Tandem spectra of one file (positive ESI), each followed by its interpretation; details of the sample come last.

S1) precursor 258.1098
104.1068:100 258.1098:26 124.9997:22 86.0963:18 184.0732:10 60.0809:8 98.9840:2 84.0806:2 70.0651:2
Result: Unassigned. RT 37 s.

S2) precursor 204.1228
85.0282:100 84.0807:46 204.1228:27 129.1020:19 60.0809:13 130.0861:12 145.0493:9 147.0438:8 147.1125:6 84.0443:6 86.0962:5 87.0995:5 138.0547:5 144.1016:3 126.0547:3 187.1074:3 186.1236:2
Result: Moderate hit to Acetylcarnitine, CC(=O)OC(CC(=O)[O-])C[N+](C)(C)C; C9H17NO4 as [M+H]+. The formula is firmer than the structure. Compound class: Lipids and lipid-like molecules > Fatty Acyls. RT 27 s.
Peaks:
204.1228 C9H18NO4+ (precursor)
145.0493 C6H9O4+ (loss of C3H9N)
144.1016 C7H14NO2+ (loss of C2H4O2)
85.0282 C4H5O2+
84.0807 C5H10N+
60.0809 C3H10N+

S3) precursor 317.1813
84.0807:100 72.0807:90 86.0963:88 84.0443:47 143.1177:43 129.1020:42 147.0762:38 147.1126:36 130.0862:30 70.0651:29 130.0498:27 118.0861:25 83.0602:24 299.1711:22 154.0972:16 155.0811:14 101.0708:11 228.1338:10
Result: Ion C13H25N4O5+, likely [M+H]+ of C13H24N4O5; structure open. RT 36 s.
Peaks:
299.1711 C13H23N4O4+ (loss of H2O)
228.1338 C10H18N3O3+ (loss of C3H7NO2)
155.0811 C7H11N2O2+
154.0972 C7H12N3O+
147.1126 C6H15N2O2+
147.0762 C5H11N2O3+
143.1177 C7H15N2O+
130.0862 C6H12NO2+
130.0498 C5H8NO3+
129.1020 C6H13N2O+
118.0861 C5H12NO2+
101.0708 C4H9N2O+
86.0963 C5H12N+
84.0807 C5H10N+
84.0443 C4H6NO+
83.0602 C4H7N2+
72.0807 C4H10N+
70.0651 C4H8N+
Ranked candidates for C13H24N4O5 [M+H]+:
Gly-Ile-Gln, CCC(C)C(NC(=O)CN)C(=O)NC(CCC(N)=O)C(=O)O, p=0.09
Gly-Leu-Gln, CC(C)CC(NC(=O)CN)C(=O)NC(CCC(N)=O)C(=O)O, p=0.05
Leu-Ala-Asn, CC(C)CC(N)C(=O)NC(C)C(=O)NC(CC(N)=O)C(=O)O, p=0.04
not listed, p=0.82

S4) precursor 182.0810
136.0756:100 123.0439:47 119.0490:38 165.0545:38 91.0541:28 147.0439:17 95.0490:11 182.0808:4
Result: [M+H]+, C9H11NO3, NC(Cc1ccc(O)cc1)C(=O)O, Tyrosine [level 2]. Class: Carboxylic acids and derivatives. RT 41 s.
Peaks:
182.0808 C9H12NO3+ (precursor)
165.0545 C9H9O3+ (loss of NH3)
147.0439 C9H7O2+ (loss of H2O + NH3)
136.0756 C8H10NO+ (loss of CH2O2)
123.0439 C7H7O2+ (loss of C2H5NO)
119.0490 C8H7O+ (loss of CH5NO2)
95.0490 C6H7O+ (loss of C3H5NO2)
91.0541 C7H7+ (loss of C2H5NO3)

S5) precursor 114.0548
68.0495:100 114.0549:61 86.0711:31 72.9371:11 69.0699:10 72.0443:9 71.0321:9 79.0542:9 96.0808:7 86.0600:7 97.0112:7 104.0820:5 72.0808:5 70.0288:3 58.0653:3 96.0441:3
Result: Ion formula C5H8NO2+; adduct and structure open. Likely class: Carboxylic acids and derivatives. RT 43 s.
Peaks:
114.0549 C5H8NO2+ (precursor)
86.0600 C4H8NO+ (loss of CO)
72.0443 C3H6NO+ (loss of C2H2O)
68.0495 C4H6N+ (loss of CH2O2)
Ranked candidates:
1-Pyrroline-5-carboxylic acid, O=C(O)C1CCC=N1 as [M+H]+, p=0.35
4-hydroxyproline, O=C(O)C1CC(O)CN1 as [M+H-H2O]+, p=0.05
Propargylglycine, C#CCC(N)C(=O)O as [M+H]+, p=0.04
Acetic acid, 2-(prop-2-ynylamino)-, C#CCNCC(=O)O as [M+H]+, p=0.03
not listed, p=0.53

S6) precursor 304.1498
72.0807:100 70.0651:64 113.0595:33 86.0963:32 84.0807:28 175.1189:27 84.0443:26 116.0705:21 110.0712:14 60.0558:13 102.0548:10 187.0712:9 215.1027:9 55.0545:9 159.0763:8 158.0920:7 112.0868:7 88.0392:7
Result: Ion C12H22N3O6+, likely [M+H]+ of C12H21N3O6; structure open. RT 33 s.
Peaks:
215.1027 C9H15N2O4+ (loss of C3H7NO2)
187.0712 C7H11N2O4+
159.0763 C6H11N2O3+
158.0920 C6H12N3O2+
116.0705 C5H10NO2+
113.0595 C6H9O2+
112.0868 C5H10N3+
110.0712 C5H8N3+
102.0548 C4H8NO2+
88.0392 C3H6NO2+
86.0963 C5H12N+
84.0807 C5H10N+
84.0443 C4H6NO+
72.0807 C4H10N+
70.0651 C4H8N+
55.0545 C4H7+

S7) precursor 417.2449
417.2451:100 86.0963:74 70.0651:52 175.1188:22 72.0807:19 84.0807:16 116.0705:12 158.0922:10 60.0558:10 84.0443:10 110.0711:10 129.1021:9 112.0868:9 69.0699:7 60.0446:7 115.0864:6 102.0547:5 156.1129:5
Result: Ion C17H33N6O6+, likely [M+H]+ of C17H32N6O6; structure open. Likely class: Polypeptides. RT 36 s.
Peaks:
417.2451 C17H33N6O6+ (precursor)
175.1188 C6H15N4O2+
158.0922 C6H12N3O2+
156.1129 C7H14N3O+
129.1021 C6H13N2O+
116.0705 C5H10NO2+
115.0864 C5H11N2O+
112.0868 C5H10N3+
110.0711 C5H8N3+
102.0547 C4H8NO2+
86.0963 C5H12N+
84.0807 C5H10N+
84.0443 C4H6NO+
72.0807 C4H10N+
70.0651 C4H8N+
69.0699 C5H9+
60.0446 C2H6NO+

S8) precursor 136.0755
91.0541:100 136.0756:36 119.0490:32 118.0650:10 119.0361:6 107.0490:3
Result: Ion formula C8H10NO+; adduct and structure open. RT 46 s.
Peaks:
136.0756 C8H10NO+ (precursor)
119.0490 C8H7O+ (loss of NH3)
118.0650 C8H8N+ (loss of H2O)
91.0541 C7H7+ (loss of CH3NO)

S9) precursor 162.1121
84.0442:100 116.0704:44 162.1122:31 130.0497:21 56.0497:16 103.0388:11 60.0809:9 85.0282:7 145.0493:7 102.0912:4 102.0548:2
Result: Ion formula C7H16NO3+; adduct and structure open. Likely class: Organonitrogen compounds. RT 26 s.
Peaks:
162.1122 C7H16NO3+ (precursor)
116.0704 C5H10NO2+ (loss of C2H6O)
103.0388 C4H7O3+ (loss of C3H9N)
85.0282 C4H5O2+ (loss of C3H11NO)
84.0442 C4H6NO+ (loss of C3H10O2)
60.0809 C3H10N+
56.0497 C3H6N+

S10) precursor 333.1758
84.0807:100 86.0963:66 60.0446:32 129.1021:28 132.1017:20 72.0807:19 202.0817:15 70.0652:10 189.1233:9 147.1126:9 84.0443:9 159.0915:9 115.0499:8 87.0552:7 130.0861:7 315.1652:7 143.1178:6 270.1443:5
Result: Ion C13H25N4O6+, likely [M+H]+ of C13H24N4O6; structure open. RT 45 s.
Peaks:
315.1652 C13H23N4O5+ (loss of H2O)
270.1443 C12H20N3O4+ (loss of CH5NO2)
202.0817 C7H12N3O4+
189.1233 C8H17N2O3+
159.0915 C10H11N2+
147.1126 C6H15N2O2+
143.1178 C7H15N2O+
132.1017 C6H14NO2+
130.0861 C6H12NO2+
129.1021 C6H13N2O+
115.0499 C4H7N2O2+
87.0552 C3H7N2O+
86.0963 C5H12N+
84.0807 C5H10N+
84.0443 C4H6NO+
72.0807 C4H10N+
70.0652 C4H8N+
60.0446 C2H6NO+

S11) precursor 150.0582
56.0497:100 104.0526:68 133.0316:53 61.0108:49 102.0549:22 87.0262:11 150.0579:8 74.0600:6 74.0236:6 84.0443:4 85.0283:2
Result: Neutral formula C5H11NO2S ([M+H]+); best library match Methionine, SMILES CSCCC(N)C(=O)O. (Organic acids and derivatives > Carboxylic acids and derivatives). RT 37 s.
Peaks:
150.0579 C5H12NO2S+ (precursor)
133.0316 C5H9O2S+ (loss of NH3)
104.0526 C4H10NS+ (loss of CH2O2)
102.0549 C4H8NO2+ (loss of CH4S)
87.0262 C4H7S+ (loss of CH5NO2)
85.0283 C4H5O2+ (loss of CH7NS)
84.0443 C4H6NO+ (loss of CH6OS)
74.0600 C3H8NO+ (loss of C2H4OS)
74.0236 C2H4NO2+ (loss of C3H8S)
61.0108 C2H5S+ (loss of C3H7NO2)
56.0497 C3H6N+ (loss of C2H6O2S)

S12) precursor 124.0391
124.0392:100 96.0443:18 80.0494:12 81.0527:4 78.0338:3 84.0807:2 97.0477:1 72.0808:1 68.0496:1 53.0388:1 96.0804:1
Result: [M+H]+ of nicotinic acid (C6H5NO2); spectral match. O=C(O)c1cccnc1 The spectrum does not separate it from Isonicotinic acid (O=C(O)c1ccncc1). Compound class: Organoheterocyclic compounds > Pyridines and derivatives. RT 43 s.
Peaks:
124.0392 C6H6NO2+ (precursor)
96.0443 C5H6NO+ (loss of CO)
80.0494 C5H6N+ (loss of CO2)
78.0338 C5H4N+ (loss of CH2O2)
68.0496 C4H6N+ (loss of C2O2)
53.0388 C4H5+ (loss of C2HNO2)

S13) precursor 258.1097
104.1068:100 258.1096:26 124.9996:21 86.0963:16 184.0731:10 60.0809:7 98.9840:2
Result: Unassigned. RT 26 s.

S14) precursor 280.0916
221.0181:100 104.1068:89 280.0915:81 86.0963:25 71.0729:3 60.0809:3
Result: Putatively Glycero-3-phosphocholine (C8H20NO6P, [M+Na]+): C[N+](C)(C)CCOP(=O)([O-])OCC(O)CO. Compound class: Lipids and lipid-like molecules > Glycerophospholipids. RT 26 s.
Peaks:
280.0915 C8H20NNaO6P+ (precursor)
221.0181 C5H11NaO6P+ (loss of C3H9N)
104.1068 C5H14NO+ choline
86.0963 C5H12N+
60.0809 C3H10N+ protonated trimethylamine

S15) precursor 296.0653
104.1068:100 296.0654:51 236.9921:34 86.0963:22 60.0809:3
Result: Best structure, with high confidence: Glycero-3-phosphocholine, C[N+](C)(C)CCOP(=O)([O-])OCC(O)CO (C8H20NO6P, [M+K]+). Likely class: Glycerophospholipids. RT 26 s.
Peaks:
296.0654 C8H20KNO6P+ (precursor)
236.9921 C5H11KO6P+ (loss of C3H9N)
104.1068 C5H14NO+ choline
86.0963 C5H12N+
Ranked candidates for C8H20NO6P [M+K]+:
Glycero-3-phosphocholine, C[N+](C)(C)CCOP(=O)([O-])OCC(O)CO, p=0.95
not listed, p=0.05

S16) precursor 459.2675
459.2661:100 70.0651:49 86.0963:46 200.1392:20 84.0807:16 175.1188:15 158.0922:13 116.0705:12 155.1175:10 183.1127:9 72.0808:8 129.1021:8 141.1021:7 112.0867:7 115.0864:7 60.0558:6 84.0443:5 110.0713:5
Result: Ion C18H35N8O6+, likely [M+H]+ of C18H34N8O6; structure open. Likely class: Polypeptides. RT 35 s.
Peaks:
459.2661 C18H35N8O6+ (precursor)
200.1392 C9H18N3O2+
183.1127 C9H15N2O2+
175.1188 C6H15N4O2+
158.0922 C6H12N3O2+
155.1175 C8H15N2O+
141.1021 C7H13N2O+
129.1021 C6H13N2O+
116.0705 C5H10NO2+
115.0864 C5H11N2O+
112.0867 C5H10N3+
110.0713 C5H8N3+
86.0963 C5H12N+
84.0807 C5H10N+
84.0443 C4H6NO+
72.0808 C4H10N+
70.0651 C4H8N+
Ranked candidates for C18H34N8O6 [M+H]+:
CC(C)CC(NC(=O)C(N)CC(N)=O)C(=O)NCC(=O)NC(CCCNC(=N)N)C(=O)O (in silico), p=0.12
not listed, p=0.88

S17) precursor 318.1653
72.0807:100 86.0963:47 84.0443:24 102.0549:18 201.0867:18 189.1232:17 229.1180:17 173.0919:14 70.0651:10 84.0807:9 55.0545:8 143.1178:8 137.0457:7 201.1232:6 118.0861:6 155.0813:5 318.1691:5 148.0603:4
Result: Ion C13H24N3O6+, likely [M+H]+ of C13H23N3O6; structure open. RT 44 s.
Peaks:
318.1691 C13H24N3O6+ (precursor)
229.1180 C10H17N2O4+ (loss of C3H7NO2)
201.1232 C9H17N2O3+
201.0867 C8H13N2O4+
189.1232 C8H17N2O3+
173.0919 C7H13N2O3+
155.0813 C7H11N2O2+
148.0603 C5H10NO4+
143.1178 C7H15N2O+
118.0861 C5H12NO2+
102.0549 C4H8NO2+
86.0963 C5H12N+
84.0807 C5H10N+
84.0443 C4H6NO+
72.0807 C4H10N+
70.0651 C4H8N+
55.0545 C4H7+

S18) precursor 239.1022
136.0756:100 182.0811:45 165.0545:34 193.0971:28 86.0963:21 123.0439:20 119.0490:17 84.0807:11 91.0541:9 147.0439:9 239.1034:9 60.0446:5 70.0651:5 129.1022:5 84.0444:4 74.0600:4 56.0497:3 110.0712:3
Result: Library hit: Gly-Tyr; C11H14N2O4; [M+H]+; C(=O)(O)C(Cc1ccc(O)cc1)NC(=O)CN. Belongs to Carboxylic acids and derivatives. RT 31 s.
Peaks:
239.1034 C11H15N2O4+ (precursor)
193.0971 C10H13N2O2+ (loss of CH2O2)
182.0811 C9H12NO3+ (loss of C2H3NO)
165.0545 C9H9O3+ (loss of C2H6N2O)
147.0439 C9H7O2+ (loss of C2H8N2O2)
136.0756 C8H10NO+ tyrosine immonium
123.0439 C7H7O2+
119.0490 C8H7O+
91.0541 C7H7+ benzyl/tropylium

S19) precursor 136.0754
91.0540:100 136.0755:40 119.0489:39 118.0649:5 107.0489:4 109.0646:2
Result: Ion formula C8H10NO+; adduct and structure open. May be an in-source fragment. RT 25 s.
Peaks:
136.0755 C8H10NO+ (precursor)
119.0489 C8H7O+ (loss of NH3)
118.0649 C8H8N+ (loss of H2O)
91.0540 C7H7+ (loss of CH3NO)

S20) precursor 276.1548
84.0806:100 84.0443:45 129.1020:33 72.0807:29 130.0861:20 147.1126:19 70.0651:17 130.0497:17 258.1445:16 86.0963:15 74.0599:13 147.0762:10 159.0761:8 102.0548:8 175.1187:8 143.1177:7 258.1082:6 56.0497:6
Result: Ion C11H22N3O5+, likely [M+H]+ of C11H21N3O5; structure open. Likely class: Carboxylic acids and derivatives. RT 27 s.
Peaks:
258.1445 C11H20N3O4+ (loss of H2O)
159.0761 C6H11N2O3+
147.1126 C6H15N2O2+
147.0762 C5H11N2O3+
143.1177 C7H15N2O+
130.0861 C6H12NO2+
130.0497 C5H8NO3+
129.1020 C6H13N2O+
102.0548 C4H8NO2+
86.0963 C5H12N+
84.0806 C5H10N+
84.0443 C4H6NO+
74.0599 C3H8NO+
72.0807 C4H10N+
70.0651 C4H8N+
56.0497 C3H6N+

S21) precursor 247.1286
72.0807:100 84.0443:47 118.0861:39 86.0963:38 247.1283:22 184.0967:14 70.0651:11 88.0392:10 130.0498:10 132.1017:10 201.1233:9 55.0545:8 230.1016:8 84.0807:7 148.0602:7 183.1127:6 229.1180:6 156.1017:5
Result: Ion formula C10H19N2O5+; adduct and structure open. Likely class: Carboxylic acids and derivatives. RT 39 s.
Peaks:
247.1283 C10H19N2O5+ (precursor)
230.1016 C10H16NO5+ (loss of NH3)
229.1180 C10H17N2O4+ (loss of H2O)
201.1233 C9H17N2O3+ (loss of CH2O2)
184.0967 C9H14NO3+ (loss of CH5NO2)
183.1127 C9H15N2O2+ (loss of CH2O2 + H2O)
156.1017 C8H14NO2+ (loss of C2H5NO3)
148.0602 C5H10NO4+ (loss of C5H9NO)
132.1017 C6H14NO2+
130.0498 C5H8NO3+
118.0861 C5H12NO2+
88.0392 C3H6NO2+
86.0963 C5H12N+
84.0807 C5H10N+
84.0443 C4H6NO+
72.0807 C4H10N+
70.0651 C4H8N+
55.0545 C4H7+

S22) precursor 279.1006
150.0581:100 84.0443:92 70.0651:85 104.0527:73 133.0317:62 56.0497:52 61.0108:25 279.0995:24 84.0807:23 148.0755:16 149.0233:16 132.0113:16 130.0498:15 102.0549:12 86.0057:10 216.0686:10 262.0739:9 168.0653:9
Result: Formula C10H18N2O5S, ion [M+H]+. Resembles gamma-Glutamylmethionine (CSCCC(NC(=O)CCC(N)C(=O)O)C(=O)O) but not peak for peak; possibly an isomer. (Carboxylic acids and derivatives). RT 39 s.
Peaks:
279.0995 C10H19N2O5S+ (precursor)
262.0739 C10H16NO5S+ (loss of NH3)
216.0686 C9H14NO3S+ (loss of CH5NO2)
168.0653 C8H10NO3+
150.0581 C5H12NO2S+
133.0317 C5H9O2S+
130.0498 C5H8NO3+
104.0527 C4H10NS+
102.0549 C4H8NO2+
84.0443 C4H6NO+
61.0108 C2H5S+
56.0497 C3H6N+

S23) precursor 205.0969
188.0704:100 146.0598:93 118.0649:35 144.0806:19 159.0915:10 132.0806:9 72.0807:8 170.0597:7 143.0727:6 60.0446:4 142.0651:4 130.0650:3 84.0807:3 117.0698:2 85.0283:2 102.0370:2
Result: [M+H]+ of Tryptophan (C11H12N2O2); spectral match. NC(Cc1c[nH]c2ccccc12)C(=O)O. (Indoles and derivatives). RT 40 s.
Peaks:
188.0704 C11H10NO2+ (loss of NH3)
170.0597 C11H8NO+ (loss of H2O + NH3)
159.0915 C10H11N2+ tryptophan immonium
146.0598 C9H8NO+ (loss of C2H5NO)
144.0806 C10H10N+ (loss of CH3NO2)
142.0651 C10H8N+ (loss of CH5NO2)
132.0806 C9H10N+ (loss of C2H3NO2)
130.0650 C9H8N+ indolylmethyl (quinolinium)
118.0649 C8H8N+ (loss of C3H5NO2)
117.0698 C9H9+ (loss of C2H4N2O2)

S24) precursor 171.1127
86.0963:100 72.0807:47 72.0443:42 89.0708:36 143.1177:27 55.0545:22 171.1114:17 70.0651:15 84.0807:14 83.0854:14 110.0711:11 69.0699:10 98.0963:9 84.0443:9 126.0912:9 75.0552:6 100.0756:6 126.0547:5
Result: Ion formula C8H15N2O2+; adduct and structure open. RT 45 s.
Peaks:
171.1114 C8H15N2O2+ (precursor)
143.1177 C7H15N2O+ (loss of CO)
126.0912 C7H12NO+ (loss of CH3NO)
126.0547 C6H8NO2+ (loss of C2H7N)
100.0756 C5H10NO+ (loss of C3H5NO)
98.0963 C6H12N+ (loss of C2H3NO2)
89.0708 C3H9N2O+ (loss of C5H6O)
86.0963 C5H12N+ (loss of C3H3NO2)
84.0807 C5H10N+ (loss of C3H5NO2)
84.0443 C4H6NO+ (loss of C4H9NO)
83.0854 C6H11+ (loss of C2H4N2O2)
75.0552 C2H7N2O+ (loss of C6H8O)
72.0807 C4H10N+ (loss of C4H5NO2)
72.0443 C3H6NO+ (loss of C5H9NO)
70.0651 C4H8N+
69.0699 C5H9+
55.0545 C4H7+

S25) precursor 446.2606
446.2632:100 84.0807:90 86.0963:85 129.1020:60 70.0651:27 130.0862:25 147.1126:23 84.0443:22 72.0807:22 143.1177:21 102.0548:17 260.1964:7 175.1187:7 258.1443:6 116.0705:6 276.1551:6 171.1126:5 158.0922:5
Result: No confident match or formula. RT 30 s.

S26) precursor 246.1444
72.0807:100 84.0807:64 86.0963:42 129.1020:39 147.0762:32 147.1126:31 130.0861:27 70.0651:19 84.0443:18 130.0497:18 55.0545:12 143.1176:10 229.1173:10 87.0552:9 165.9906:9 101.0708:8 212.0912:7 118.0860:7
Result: Ion C10H20N3O4+, likely [M+H]+ of C10H19N3O4; structure open. Likely class: Carboxylic acids and derivatives. RT 29 s.
Peaks:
229.1173 C10H17N2O4+ (loss of NH3)
147.1126 C6H15N2O2+ (loss of C4H5NO2)
147.0762 C5H11N2O3+ (loss of C5H9NO)
143.1176 C7H15N2O+
130.0861 C6H12NO2+
130.0497 C5H8NO3+
129.1020 C6H13N2O+
118.0860 C5H12NO2+
101.0708 C4H9N2O+
87.0552 C3H7N2O+
86.0963 C5H12N+
84.0807 C5H10N+
84.0443 C4H6NO+
72.0807 C4H10N+
70.0651 C4H8N+
55.0545 C4H7+

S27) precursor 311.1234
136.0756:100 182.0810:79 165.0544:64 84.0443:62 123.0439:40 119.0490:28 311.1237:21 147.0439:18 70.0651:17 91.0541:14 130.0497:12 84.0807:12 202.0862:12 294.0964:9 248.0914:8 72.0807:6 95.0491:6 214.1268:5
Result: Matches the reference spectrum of Glutamyltyrosine. Formula C14H18N2O6, ion [M+H]+, structure NC(CCC(=O)NC(Cc1ccc(O)cc1)C(=O)O)C(=O)O. Belongs to Organic acids and derivatives / Carboxylic acids and derivatives. RT 43 s.
Peaks:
311.1237 C14H19N2O6+ (precursor)
294.0964 C14H16NO6+ (loss of NH3)
248.0914 C13H14NO4+ (loss of CH5NO2)
202.0862 C12H12NO2+
182.0810 C9H12NO3+
165.0544 C9H9O3+
147.0439 C9H7O2+
136.0756 C8H10NO+ tyrosine immonium
130.0497 C5H8NO3+
123.0439 C7H7O2+
119.0490 C8H7O+
95.0491 C6H7O+
91.0541 C7H7+ benzyl/tropylium
84.0443 C4H6NO+

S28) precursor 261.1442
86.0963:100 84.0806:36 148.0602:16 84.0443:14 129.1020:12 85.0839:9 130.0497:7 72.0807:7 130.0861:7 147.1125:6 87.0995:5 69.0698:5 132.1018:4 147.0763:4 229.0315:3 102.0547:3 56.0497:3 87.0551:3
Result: Level 3: C11H20N2O5 | [M+H]+ | Leu-Glu or isomer | CC(C)CC(N)C(=O)NC(CCC(=O)O)C(=O)O. (Organic acids and derivatives / Carboxylic acids and derivatives). RT 27 s.
Peaks:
148.0602 C5H10NO4+
147.1125 C6H15N2O2+
147.0763 C5H11N2O3+
130.0861 C6H12NO2+
130.0497 C5H8NO3+
129.1020 C6H13N2O+
102.0547 C4H8NO2+
86.0963 C5H12N+
84.0806 C5H10N+
84.0443 C4H6NO+
72.0807 C4H10N+
69.0698 C5H9+

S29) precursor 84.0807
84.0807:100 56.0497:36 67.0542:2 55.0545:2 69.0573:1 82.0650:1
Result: Ion formula C5H10N+; adduct and structure open. May be an in-source fragment. RT 35 s.
Peaks:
84.0807 C5H10N+ (precursor)
67.0542 C5H7+ (loss of NH3)
56.0497 C3H6N+ (loss of C2H4)
55.0545 C4H7+ (loss of CH3N)

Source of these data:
Source: Mus musculus
Instrument: Q Exactive
Study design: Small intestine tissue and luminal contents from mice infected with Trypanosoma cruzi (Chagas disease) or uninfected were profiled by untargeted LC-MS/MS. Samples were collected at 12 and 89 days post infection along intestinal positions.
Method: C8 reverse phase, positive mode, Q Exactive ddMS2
Time: 89 days post infection
Treatment: uninfected control
Material: small intestine tissue
Distance from anus: 25 cm
Setting: jejunum
Health: healthy
Dataset: Mice GIMap Small-Intestine Positive
Repository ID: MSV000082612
